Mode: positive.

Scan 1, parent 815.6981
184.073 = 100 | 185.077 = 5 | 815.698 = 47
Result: Lipid SM 42:1;O2 (C47H95N2O6P, [M+H]+); chains and positions are not fixed. RT 5.5 min.
Peak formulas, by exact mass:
184.073: C5H15NO4P+
815.698: C47H96N2O6P+ precursor

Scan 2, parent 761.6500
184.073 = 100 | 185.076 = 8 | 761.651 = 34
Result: sphingomyelin; SM 38:0;O2; C43H89N2O6P; [M+H]+. Sum composition; the individual chains are not resolved. RT 5.3 min.
Peak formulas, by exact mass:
184.073: C5H15NO4P+
761.651: C43H90N2O6P+ precursor

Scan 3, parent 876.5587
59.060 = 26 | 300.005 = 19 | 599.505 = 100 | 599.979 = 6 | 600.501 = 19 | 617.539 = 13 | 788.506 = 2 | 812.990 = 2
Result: PI 36:4, C45H79O13P, [M+NH4]+; phosphatidylinositol by its class-specific fragments. Only the total of carbons and double bonds is known. RT 7.0 min.
Peak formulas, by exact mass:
599.505: C39H67O4+
617.539: C39H71NO4+•

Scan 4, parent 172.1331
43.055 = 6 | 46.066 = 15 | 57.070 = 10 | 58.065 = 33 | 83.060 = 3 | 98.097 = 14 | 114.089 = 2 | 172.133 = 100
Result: Ion formula C9H18NO2+; adduct and structure open. RT 8.0 min.
Peak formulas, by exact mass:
43.055: C3H7+
57.070: C4H9+
58.065: C3H8N+
98.097: C6H12N+
172.133: C9H18NO2+ precursor

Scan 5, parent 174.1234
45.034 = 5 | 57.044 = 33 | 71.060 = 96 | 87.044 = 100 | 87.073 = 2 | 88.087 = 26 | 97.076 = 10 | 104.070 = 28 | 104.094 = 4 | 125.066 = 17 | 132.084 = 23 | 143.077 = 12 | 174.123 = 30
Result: C7H16N3O2+; most likely C7H15N3O2 as [M+H]+. No structure assigned. Class: Carboxylic acids and derivatives. RT 6.5 min.
Peak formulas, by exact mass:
45.034: C2H5O+
57.044: C2H5N2+
71.060: C3H7N2+
87.044: C4H7O2+
88.087: C3H10N3+
97.076: C5H9N2+
104.070: C4H10NO2+
174.123: C7H16N3O2+ precursor
Candidates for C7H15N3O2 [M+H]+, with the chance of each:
CN=C(NC)NCCCC(=O)O (in silico) 21%
other 79%

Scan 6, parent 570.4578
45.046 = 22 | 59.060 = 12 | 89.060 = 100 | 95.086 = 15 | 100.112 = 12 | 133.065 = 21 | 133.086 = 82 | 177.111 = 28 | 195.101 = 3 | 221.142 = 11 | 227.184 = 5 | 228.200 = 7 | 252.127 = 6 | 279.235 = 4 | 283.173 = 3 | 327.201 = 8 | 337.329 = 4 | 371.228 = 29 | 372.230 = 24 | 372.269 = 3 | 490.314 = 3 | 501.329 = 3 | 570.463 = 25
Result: C29H64NO9+; most likely C29H60O9 as [M+NH4]+. No structure assigned. Class: Organooxygen compounds. RT 0.4 min.
Peak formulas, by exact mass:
89.060: C4H9O2+
95.086: C7H11+
133.065: C9H9O+
133.086: C6H13O3+
177.111: C8H17O4+
327.201: C14H31O8+
371.228: C16H35O9+
570.463: C29H64NO9+ precursor
Candidates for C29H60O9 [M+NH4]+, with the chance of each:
CCCCCCCCCCCC(C)OCCOCCOCCOCCOCCOCCOCCOCCO 26%
CCCCCCCCCCCCCOCCOCCOCCOCCOCCOCCOCCOCCO 14%
CCCCCCCCCCC(CC)OCCOCCOCCOCCOCCOCCOCCOCCO (in silico) 4%
CCCCCCC(CCCCCC)OCCOCCOCCOCCOCCOCCOCCOCCO (in silico) 3%
other 53%

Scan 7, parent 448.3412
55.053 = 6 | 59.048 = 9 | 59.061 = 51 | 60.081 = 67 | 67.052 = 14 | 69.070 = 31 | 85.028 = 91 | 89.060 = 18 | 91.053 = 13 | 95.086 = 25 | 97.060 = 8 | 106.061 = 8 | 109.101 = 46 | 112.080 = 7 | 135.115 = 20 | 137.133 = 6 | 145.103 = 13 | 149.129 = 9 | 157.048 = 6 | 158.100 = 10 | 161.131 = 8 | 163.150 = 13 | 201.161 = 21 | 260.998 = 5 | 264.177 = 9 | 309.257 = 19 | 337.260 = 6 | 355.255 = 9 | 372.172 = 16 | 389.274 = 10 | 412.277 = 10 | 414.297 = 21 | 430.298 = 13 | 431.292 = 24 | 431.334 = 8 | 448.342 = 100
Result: Ion formula C27H46NO4+; adduct and structure open. RT 3.0 min.
Peak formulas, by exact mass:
59.048: C3H7O+
60.081: C3H10N+
69.070: C5H9+
85.028: C4H5O2+
95.086: C7H11+
109.101: C8H13+
137.133: C10H17+
448.342: C27H46NO4+ precursor

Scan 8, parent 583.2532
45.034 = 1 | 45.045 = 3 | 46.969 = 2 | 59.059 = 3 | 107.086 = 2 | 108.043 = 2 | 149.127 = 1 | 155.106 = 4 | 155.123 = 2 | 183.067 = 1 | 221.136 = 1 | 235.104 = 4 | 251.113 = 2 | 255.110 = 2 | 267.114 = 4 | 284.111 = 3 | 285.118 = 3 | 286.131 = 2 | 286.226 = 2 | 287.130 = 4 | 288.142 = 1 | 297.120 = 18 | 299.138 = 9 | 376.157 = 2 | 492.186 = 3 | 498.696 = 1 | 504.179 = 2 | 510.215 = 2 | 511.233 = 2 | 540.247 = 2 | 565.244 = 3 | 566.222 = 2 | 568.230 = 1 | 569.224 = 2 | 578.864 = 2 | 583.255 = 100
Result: Best formula C26H31FN10O5 as [M+H]+; not identified further. RT 2.0 min.
Peak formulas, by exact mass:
45.034: C2H5O+
107.086: C8H11+
108.043: C4H4N4+•
155.106: C9H15O2+
155.123: C10H16F+
235.104: C7H15N4O5+
267.114: C13H16FN2O3+
286.131: C11H17FN5O3+
299.138: C10H16FN8O2+
492.186: C23H24N8O5+•
504.179: C25H23FN7O4+
540.247: C25H31FN9O4+
565.244: C26H30FN10O4+
583.255: C26H32FN10O5+ precursor

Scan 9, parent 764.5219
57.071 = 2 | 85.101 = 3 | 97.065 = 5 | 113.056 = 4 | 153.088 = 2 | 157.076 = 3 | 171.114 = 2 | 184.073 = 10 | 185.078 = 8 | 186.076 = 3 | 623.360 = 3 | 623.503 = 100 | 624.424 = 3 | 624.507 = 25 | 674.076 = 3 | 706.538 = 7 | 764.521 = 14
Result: Ion formula C43H75NO8P+; adduct and structure open. Class: Glycerophospholipids. RT 4.3 min.
Peak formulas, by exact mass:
97.065: C6H9O+
184.073: C5H15NO4P+
623.503: C41H67O4+
764.521: C43H75NO8P+ precursor

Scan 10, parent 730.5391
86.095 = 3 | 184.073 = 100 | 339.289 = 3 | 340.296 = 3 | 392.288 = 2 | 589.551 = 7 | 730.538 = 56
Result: Lipid: PC 32:2 (C40H76NO8P, [M+H]+). RT 4.2 min.
Peak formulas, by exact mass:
184.073: C5H15NO4P+
730.538: C40H77NO8P+ precursor

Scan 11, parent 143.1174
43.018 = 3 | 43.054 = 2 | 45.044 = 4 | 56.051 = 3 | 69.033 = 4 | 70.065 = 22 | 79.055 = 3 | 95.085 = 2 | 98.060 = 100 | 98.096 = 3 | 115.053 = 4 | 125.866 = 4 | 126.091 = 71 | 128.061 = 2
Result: Ion formula C7H15N2O+; adduct and structure open. Class: Pyrrolidines. RT 1.7 min.
Peak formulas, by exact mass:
69.033: C4H5O+
70.065: C4H8N+
98.060: C5H8NO+
126.091: C7H12NO+

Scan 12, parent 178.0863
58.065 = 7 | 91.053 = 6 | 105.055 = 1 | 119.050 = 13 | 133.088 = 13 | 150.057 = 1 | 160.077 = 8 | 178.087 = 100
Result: C10H12NO2+; most likely C10H11NO2 as [M+H]+. No structure assigned. RT 9.6 min.
Peak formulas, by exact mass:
58.065: C3H8N+
119.050: C8H7O+
160.077: C10H10NO+
178.087: C10H12NO2+ precursor

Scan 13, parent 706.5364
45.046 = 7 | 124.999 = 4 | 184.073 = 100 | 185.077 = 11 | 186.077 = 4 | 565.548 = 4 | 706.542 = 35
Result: Lipid: PC 30:0 (C38H76NO8P, [M+H]+). Sum composition; the individual chains are not resolved. RT 4.3 min.
Peak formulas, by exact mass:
184.073: C5H15NO4P+
706.542: C38H77NO8P+ precursor

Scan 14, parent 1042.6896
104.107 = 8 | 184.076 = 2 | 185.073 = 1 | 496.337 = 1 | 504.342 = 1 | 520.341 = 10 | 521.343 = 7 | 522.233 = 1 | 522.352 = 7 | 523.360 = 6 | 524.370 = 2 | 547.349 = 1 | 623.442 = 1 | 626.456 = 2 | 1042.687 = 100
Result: Unassigned. RT 6.0 min.

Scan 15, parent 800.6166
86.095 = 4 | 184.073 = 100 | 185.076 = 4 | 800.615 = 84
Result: Ion formula C45H87NO8P+; adduct and structure open. Class: Glycerophospholipids. RT 3.8 min.
Peak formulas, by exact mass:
184.073: C5H15NO4P+
800.615: C45H87NO8P+ precursor

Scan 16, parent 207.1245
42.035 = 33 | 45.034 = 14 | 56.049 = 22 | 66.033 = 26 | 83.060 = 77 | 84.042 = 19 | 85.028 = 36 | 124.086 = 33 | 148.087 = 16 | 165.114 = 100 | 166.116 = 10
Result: Ion formula C10H15N4O+; adduct and structure open. RT 6.6 min.
Peak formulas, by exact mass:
42.035: C2H4N+
45.034: C2H5O+
56.049: C3H6N+
83.060: C4H7N2+
124.086: C6H10N3+
148.087: C8H10N3+
165.114: C8H13N4+

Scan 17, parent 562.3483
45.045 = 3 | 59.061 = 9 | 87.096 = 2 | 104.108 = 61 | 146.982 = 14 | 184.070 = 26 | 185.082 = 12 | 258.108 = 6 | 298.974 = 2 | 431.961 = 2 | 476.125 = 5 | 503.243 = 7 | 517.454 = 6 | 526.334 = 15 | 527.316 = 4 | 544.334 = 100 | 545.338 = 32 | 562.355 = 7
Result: Not annotated. RT 6.4 min.

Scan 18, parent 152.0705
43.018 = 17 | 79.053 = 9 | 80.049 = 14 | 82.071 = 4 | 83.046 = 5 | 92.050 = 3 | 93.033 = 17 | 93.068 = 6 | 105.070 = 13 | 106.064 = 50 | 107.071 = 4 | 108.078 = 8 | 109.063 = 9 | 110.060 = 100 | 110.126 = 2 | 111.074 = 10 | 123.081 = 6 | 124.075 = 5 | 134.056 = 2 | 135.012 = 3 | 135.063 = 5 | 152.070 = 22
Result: C8H10NO2+; most likely C8H9NO2 as [M+H]+. No structure assigned. RT 1.3 min.
Peak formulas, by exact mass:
43.018: C2H3O+
80.049: C5H6N+
93.033: C6H5O+
110.060: C6H8NO+
124.075: C7H10NO+
152.070: C8H10NO2+ precursor
Candidates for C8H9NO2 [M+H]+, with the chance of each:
Acetaminophen, CC(=O)Nc1ccc(O)cc1 13%
N-[(E)-2-(furan-3-yl)ethenyl]acetamide, CC(=O)NC=Cc1ccoc1 9%
3-Acetamidophenol, CC(=O)Nc1cccc(O)c1 4%
other 74%

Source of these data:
Sample origin: Homo sapiens
Mass spectrometer: 6545 Q-TOF LC/MS
Sample: dose: 2 uL injection
Title: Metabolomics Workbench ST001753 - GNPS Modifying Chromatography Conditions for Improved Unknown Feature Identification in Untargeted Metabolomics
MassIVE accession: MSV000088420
